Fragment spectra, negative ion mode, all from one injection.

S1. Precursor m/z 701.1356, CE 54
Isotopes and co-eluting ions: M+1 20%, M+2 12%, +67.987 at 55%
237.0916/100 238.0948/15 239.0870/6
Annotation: Level 4: C24H29F3N4O17 | [M-H]-. Retention 0.9 min.

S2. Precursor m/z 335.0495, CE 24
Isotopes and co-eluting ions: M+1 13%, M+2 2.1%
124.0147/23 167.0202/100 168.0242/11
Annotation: Composition C10H7N8O6-; not identified further. Retention 1.5 min.
Assigned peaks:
  124.0147 C4H2N3O2-
  167.0202 C5H3N4O3- (C5H4N4O3 lost)

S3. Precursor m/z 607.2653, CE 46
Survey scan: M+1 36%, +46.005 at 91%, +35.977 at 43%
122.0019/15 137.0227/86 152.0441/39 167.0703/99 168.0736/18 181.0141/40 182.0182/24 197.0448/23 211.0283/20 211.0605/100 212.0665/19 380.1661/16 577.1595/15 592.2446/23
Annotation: Formula C33H40N2O9, ion [M-H]-. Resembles Reserpine (COC(=O)C1C2CC3c4[nH]c5cc(OC)ccc5c4CCN3CC2CC(OC(=O)c2cc(OC)c(OC)c(OC)c2)C1OC) but not peak for peak; possibly an isomer. Retention 6.2 min.
Assigned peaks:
  137.0227 C7H5O3-
  167.0703 C9H11O3-
  197.0448 C9H9O5-
  211.0605 C10H11O5-
  380.1661 C19H26NO7-

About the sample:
Species: Homo sapiens
Acquired on: Agilent 6550 QTOF
Preparation in this study: Chloroform-methanol (2:1) extraction split into aqueous and organic fractions, reconstituted in methanol-water with reserpine internal standard; HILIC and RPLC on Agilent 6550 Q-TOF, positive and negative ionization.
Study design: Case-control metabolomics of follicular fluid from women undergoing IVF, comparing women with unexplained infertility to controls whose male partners had abnormal semen parameters. Samples were analysed by HILIC and reversed-phase LC-MS/MS in positive and negative modes.
Run details: material: follicular fluid; method: HILIC negative mode; clinical group: unexplained infertility; fertility status: UI
Dataset: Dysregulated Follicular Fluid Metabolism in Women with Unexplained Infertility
